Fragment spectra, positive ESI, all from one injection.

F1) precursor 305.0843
over 50% at m/z 305.0852 [C10H18NaO9+ (precursor)].
5 to 20% at m/z 143.0314 [C4H8NaO4+]; 259.0786 [C9H16NaO7+ loss of CH2O2].
up to 5% at m/z 83.0500 [C5H7O+]; 84.0816; 85.0288 [C4H5O2+]; 97.0291 [C5H5O2+]; 114.0556; 123.0558; 134.0236; 141.0662; 142.0866; 143.0813; 157.0499 [C7H9O4+]; 161.0284; 185.0421 [C6H10NaO5+]; 186.0768; 186.0957; 206.0442; 215.0496; 241.1548; 287.1258.
-> Ion C10H18NaO9+, likely [M+Na]+ of C10H18O9; structure open. Estimated probability 0.93. tR 39 s.
Structure candidates for C10H18O9 [M+Na]+, most likely first: O=C(O)C(O)CCOC1OC(CO)C(O)C(O)C1O (in silico): 13%; CC(O)(COC1OC(CO)C(O)C(O)C1O)C(=O)O: 4%; not listed: 83%

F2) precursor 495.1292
over 50% at m/z 319.0997 [C11H20NaO9+].
20 to 50% at m/z 245.0667; 495.1310 [C17H28NaO15+ (precursor)].
5 to 20% at m/z 155.0191 [C3H7O7+]; 194.9911; 259.0677; 263.0619 [C6H15O11+]; 301.0895 [C11H18NaO8+].
up to 5% at m/z 90.0260; 196.8017; 274.0135.
-> Ion C17H28NaO15+, likely [M+Na]+ of C17H28O15; structure open. Estimated probability 0.94. tR 42 s.

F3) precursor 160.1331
over 50% at m/z 160.1331 [C8H18NO2+ (precursor)].
20 to 50% at m/z 101.0600 [C5H9O2+ loss of C3H9N]; 114.0551.
5 to 20% at m/z 86.0606 [C4H8NO+ loss of C4H10O]; 114.0915 [C6H12NO+ loss of C2H6O].
up to 5% at m/z 83.0496 [C5H7O+ loss of C3H11NO]; 87.0445 [C4H7O2+ loss of C4H11N]; 104.0709 [C4H10NO2+ loss of C4H8]; 113.9638; 118.9915.
-> Composition C8H18NO2+; not identified further. Estimated probability 0.99. tR 44 s.

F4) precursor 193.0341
over 50% at m/z 129.0182 [C5H5O4+ loss of CH2O2 + H2O]; 139.0025.
20 to 50% at m/z 157.0130 [C6H5O5+ loss of 2 H2O].
5 to 20% at m/z 111.0079 [C5H3O3+ loss of CH6O4].
up to 5% at m/z 115.0028 [C4H3O4+ loss of C2H6O3]; 147.0286 [C5H7O5+ loss of CH2O2].
-> [M+H]+, C6H8O7, O=C(O)CC(O)(CC(=O)O)C(=O)O, Citric acid [level 2] No standard was run, so an isomer is possible. Compound class: Organic acids and derivatives > Carboxylic acids and derivatives. tR 49 s.

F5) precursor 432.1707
over 50% at m/z 85.0289 [C4H5O2+]; 141.0181 [C6H5O4+]; 145.0493 [C6H9O4+].
20 to 50% at m/z 97.0288 [C5H5O2+]; 127.0390 [C6H7O3+]; 163.0599 [C6H11O5+].
5 to 20% at m/z 91.0396 [C3H7O3+]; 95.0130 [C5H3O2+]; 109.0286 [C6H5O2+]; 159.0286 [C6H7O5+].
up to 5% at m/z 99.0444 [C5H7O2+]; 103.0397; 321.0814 [C12H17O10+].
-> Ion C15H30NO13+, likely [M+NH4]+ of C15H26O13; structure open. Estimated probability 1.00. tR 51 s.

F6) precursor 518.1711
over 50% at m/z 85.0289 [C4H5O2+]; 127.0390 [C6H7O3+]; 141.0182 [C6H5O4+]; 145.0494 [C6H9O4+].
20 to 50% at m/z 97.0288 [C5H5O2+]; 117.0547 [C5H9O3+]; 159.0285 [C6H7O5+]; 163.0598 [C6H11O5+].
5 to 20% at m/z 91.0393 [C3H7O3+]; 95.0132 [C5H3O2+]; 99.0443 [C5H7O2+]; 109.0289 [C6H5O2+]; 321.0820 [C12H17O10+].
up to 5% at m/z 81.0341 [C5H5O+]; 145.1017; 255.9641; 415.2898.
-> Ion C18H32NO16+, likely [M+NH4]+ of C18H28O16; structure open. Estimated probability 0.99. tR 56 s.

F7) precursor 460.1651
over 50% at m/z 85.0289 [C4H5O2+]; 87.0445 [C4H7O2+]; 141.0181 [C6H5O4+]; 145.0494 [C6H9O4+].
20 to 50% at m/z 97.0288 [C5H5O2+]; 105.0550 [C4H9O3+]; 127.0390 [C6H7O3+]; 163.0602 [C6H11O5+].
5 to 20% at m/z 91.0393 [C3H7O3+]; 95.0133 [C5H3O2+]; 109.0287 [C6H5O2+]; 159.0287 [C6H7O5+]; 321.0811.
up to 5% at m/z 99.0444; 113.0235.
-> Ion C16H30NO14+, likely [M+NH4]+ of C16H26O14; structure open. Estimated probability 1.00. tR 57 s.

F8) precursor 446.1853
over 50% at m/z 85.0289 [C4H5O2+]; 141.0181 [C6H5O4+]; 145.0494 [C6H9O4+].
20 to 50% at m/z 97.0288 [C5H5O2+]; 127.0390 [C6H7O3+].
5 to 20% at m/z 91.0393 [C3H7O3+]; 95.0131 [C5H3O2+]; 109.0287 [C6H5O2+]; 159.0286 [C6H7O5+]; 163.0600 [C6H11O5+].
up to 5% at m/z 99.0443 [C5H7O2+]; 321.0824.
-> Ion C16H32NO13+, likely [M+NH4]+ of C16H28O13; structure open. Estimated probability 0.97. tR 66 s.

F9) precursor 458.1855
over 50% at m/z 85.0289 [C4H5O2+]; 127.0390 [C6H7O3+]; 141.0181 [C6H5O4+]; 145.0495 [C6H9O4+].
20 to 50% at m/z 97.0287 [C5H5O2+].
5 to 20% at m/z 85.0653 [C5H9O+]; 95.0134 [C5H3O2+]; 99.0445 [C5H7O2+]; 109.0284 [C6H5O2+]; 159.0284 [C6H7O5+]; 163.0600 [C6H11O5+].
up to 5% at m/z 91.0396; 103.0395; 113.0237 [C5H5O3+]; 321.0833.
-> Ion C17H32NO13+, likely [M+NH4]+ of C17H28O13; structure open. Estimated probability 1.00. tR 69 s.

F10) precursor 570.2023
over 50% at m/z 85.0289 [C4H5O2+]; 137.0596 [C8H9O2+]; 141.0182 [C6H5O4+]; 145.0494 [C6H9O4+].
20 to 50% at m/z 97.0288 [C5H5O2+]; 127.0391 [C6H7O3+]; 147.0440 [C9H7O2+]; 179.0702 [C10H11O3+].
5 to 20% at m/z 91.0398 [C3H7O3+]; 109.0290 [C6H5O2+]; 119.0492 [C8H7O+]; 159.0294 [C6H7O5+]; 163.0598 [C6H11O5+]; 197.0829; 321.0799.
up to 5% at m/z 95.0137 [C5H3O2+]; 103.0330; 103.0391 [C4H7O3+]; 120.9881; 184.9528; 399.2802; 552.7305.
-> Composition C22H36NO16+; not identified further. Estimated probability 0.98. tR 69 s.

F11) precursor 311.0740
over 50% at m/z 311.0732 [C12H16NaO8+ (precursor)].
20 to 50% at m/z 149.0208 [C6H6NaO3+].
5 to 20% at m/z 185.0420 [C6H10NaO5+].
up to 5% at m/z 97.0289 [C5H5O2+]; 113.0596 [C6H9O2+]; 127.0391 [C6H7O3+]; 137.0599 [C8H9O2+]; 149.0598 [C9H9O2+]; 163.0759 [C10H11O2+]; 175.8173; 177.0546 [C10H9O3+]; 191.0703 [C11H11O3+]; 233.0805; 271.9734.
-> Ion C12H16NaO8+, likely [M+Na]+ of C12H16O8; structure open. Class: Organooxygen compounds. Estimated probability 0.95. tR 70 s.
Structure candidates for C12H16O8 [M+Na]+, most likely first: Glucosylisomaltol, CC(=O)c1occc1OC1OC(CO)C(O)C(O)C1O: 13%; Cc1occc(=O)c1OC1OC(CO)C(O)C(O)C1O: 8%; not listed: 79%

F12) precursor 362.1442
over 50% at m/z 85.0289 [C4H5O2+]; 137.0596 [C8H9O2+].
20 to 50% at m/z 97.0288 [C5H5O2+]; 127.0389 [C6H7O3+]; 145.0492 [C6H9O4+]; 165.0543 [C9H9O3+].
5 to 20% at m/z 109.0283 [C6H5O2+]; 119.0493 [C8H7O+]; 123.0448 [C7H7O2+]; 161.0186; 180.0867 [C6H14NO5+]; 182.0814 [C9H12NO3+]; 185.0592 [C12H9O2+]; 186.0471; 200.0911 [C9H14NO4+]; 203.0705 [C12H11O3+]; 231.0642; 249.0762 [C13H13O5+]; 258.9869; 262.9828; 291.0867 [C15H15O6+ loss of H9NO3]; 362.1462 [C15H24NO9+ (precursor)].
-> Ion C15H24NO9+, likely [M+NH4]+ of C15H20O9; structure open. Estimated probability 0.99. tR 79 s.

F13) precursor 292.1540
over 50% at m/z 202.1588 [C14H20N+ loss of C2H2O4]; 292.1537 [C16H22NO4+ (precursor)].
20 to 50% at m/z 230.1537 [C15H20NO+ loss of CH2O3].
5 to 20% at m/z 164.1070 [C10H14NO+]; 200.1432 [C14H18N+ loss of C2H4O4]; 248.1653 [C15H22NO2+ loss of CO2].
up to 5% at m/z 130.0320; 146.0964 [C10H12N+].
-> Composition C16H22NO4+; not identified further. Estimated probability 1.00. tR 97 s.

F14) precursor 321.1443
over 50% at m/z 166.0862 [C9H12NO2+].
20 to 50% at m/z 156.0656 [C7H10NO3+]; 239.1171 [C15H15N2O+ loss of CH6O4]; 258.1125 [C15H16NO3+ loss of CH5NO2]; 267.1122 [C16H15N2O2+ loss of 3 H2O]; 276.1234 [C15H18NO4+ loss of CH3NO]; 285.1240 [C16H17N2O3+ loss of 2 H2O].
5 to 20% at m/z 94.0653 [C6H8N+]; 122.0602 [C7H8NO+]; 138.0914 [C8H12NO+]; 206.0840 [C14H10N2+•]; 221.1078 [C15H13N2+]; 230.1174 [C14H16NO2+ loss of C2H5NO3]; 232.0977 [C13H14NO3+ loss of C3H7NO2]; 234.1125 [C13H16NO3+ loss of C3H5NO2]; 240.1016 [C15H14NO2+ loss of CH7NO3]; 256.8965; 262.1069 [C14H16NO4+ loss of C2H5NO]; 286.1050; 303.1333 [C16H19N2O4+ loss of H2O]; 304.1184 [C16H18NO5+ loss of NH3]; 321.1447 [C16H21N2O5+ (precursor)].
-> Composition C16H21N2O5+; not identified further. Estimated probability 0.95. tR 111 s.

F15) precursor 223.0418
over 50% at m/z 163.0211 [C9H7OS+ loss of C2H4O2]; 191.0161 [C10H7O2S+ loss of CH4O].
5 to 20% at m/z 91.0547 [C7H7+]; 110.9899 [C5H3OS+]; 121.0109 [C7H5S+]; 123.0263 [C7H7S+]; 135.0264 [C8H7S+ loss of C3H4O3]; 176.9805; 209.0269 [C10H9O3S+ loss of CH2]; 223.0422 [C11H11O3S+ (precursor)].
up to 5% at m/z 97.0113 [C5H5S+]; 135.0443; 145.0284 [C9H5O2+ loss of C2H6OS]; 164.9205; 177.0549 [C10H9O3+ loss of CH2S]; 199.9964; 205.0496; 209.0446.
-> Composition C11H11O3S+; not identified further. Estimated probability 1.00. tR 114 s.

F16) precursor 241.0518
over 50% at m/z 163.0211 [C9H7OS+ loss of C2H6O3]; 191.0161 [C10H7O2S+ loss of CH6O2].
5 to 20% at m/z 91.0547 [C7H7+]; 110.9902 [C5H3OS+]; 123.0262 [C7H7S+]; 135.0265 [C8H7S+]; 135.0436 [C8H7O2+]; 142.9383; 163.0386 [C9H7O3+ loss of C2H6OS]; 177.0550 [C10H9O3+ loss of CH4OS]; 209.0265 [C10H9O3S+ loss of CH4O]; 223.0420 [C11H11O3S+ loss of H2O].
up to 5% at m/z 97.0109; 107.0494; 121.0111 [C7H5S+]; 145.0284 [C9H5O2+ loss of C2H8O2S]; 189.0547 [C11H9O3+ loss of H4OS]; 209.0451.
-> Composition C11H13O4S+; not identified further. This ion alone may not settle the call. Estimated probability 0.98. tR 117 s.

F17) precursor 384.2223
over 50% at m/z 93.0703 [C7H9+]; 111.0806 [C7H11O+]; 151.1116 [C10H15O+]; 169.1221 [C10H17O2+].
20 to 50% at m/z 81.0704 [C6H9+]; 105.0703 [C8H9+]; 123.1170 [C9H15+]; 133.1011 [C10H13+].
5 to 20% at m/z 79.0547 [C6H7+]; 87.0446 [C4H7O2+]; 91.0546 [C7H7+]; 107.0857 [C8H11+]; 109.0654 [C7H9O+]; 109.1011 [C8H13+]; 121.1010 [C9H13+]; 139.1117 [C9H15O+]; 187.1331 [C10H19O3+]; 252.0727.
up to 5% at m/z 95.0493 [C6H7O+]; 95.0859.
-> Ion C16H34NO9+, likely [M+NH4]+ of C16H30O9; structure open. Estimated probability 0.99. tR 122 s.

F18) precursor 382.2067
over 50% at m/z 81.0704 [C6H9+]; 93.0703 [C7H9+]; 107.0859 [C8H11+]; 109.0651 [C7H9O+]; 121.1014 [C9H13+]; 137.0960 [C9H13O+]; 149.0959 [C10H13O+]; 167.1065 [C10H15O2+].
20 to 50% at m/z 79.0548 [C6H7+]; 85.0290 [C4H5O2+]; 95.0861 [C7H11+]; 97.0651 [C6H9O+]; 99.0445 [C5H7O2+]; 109.1015 [C8H13+]; 131.0854 [C10H11+]; 185.1175 [C10H17O3+].
5 to 20% at m/z 91.0548 [C7H7+]; 95.0497 [C6H7O+]; 119.0858 [C9H11+]; 123.0806 [C8H11O+]; 145.0496 [C6H9O4+]; 164.9203.
-> Ion C16H32NO9+, likely [M+NH4]+ of C16H28O9; structure open. Estimated probability 0.99. tR 129 s.

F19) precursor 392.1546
over 50% at m/z 167.0701 [C9H11O3+].
20 to 50% at m/z 85.0290 [C4H5O2+]; 149.0232 [C8H5O3+]; 149.0595 [C9H9O2+]; 153.0544 [C8H9O3+]; 195.0651 [C10H11O4+].
5 to 20% at m/z 97.0289 [C5H5O2+]; 127.0390 [C6H7O3+]; 135.0444 [C8H7O2+]; 145.0499 [C6H9O4+]; 150.0264; 177.0538 [C10H9O3+]; 213.0757 [C10H13O5+].
up to 5% at m/z 96.9130; 125.0599; 309.9337.
-> Ion C16H26NO10+, likely [M+NH4]+ of C16H22O10; structure open. Estimated probability 1.00. tR 133 s.

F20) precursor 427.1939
over 50% at m/z 397.1828 [C18H30NaO8+ loss of CH2O]; 427.1935 [C19H32NaO9+ (precursor)].
20 to 50% at m/z 203.0523 [C6H12NaO6+].
up to 5% at m/z 217.1201 [C12H18NaO2+].
-> Ion C19H32NaO9+, likely [M+Na]+ of C19H32O9; structure open. Estimated probability 0.96. tR 144 s.

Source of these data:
Organism or sample type: Stachytarpheta cayennensis
MS platform: Q Exactive
This injection: method: C18 reverse phase, positive mode, Q Exactive; extract: methanol-water (4:1); latitude and longitude as deposited: 21.62 N, 158.01 W; material: plant
Dataset: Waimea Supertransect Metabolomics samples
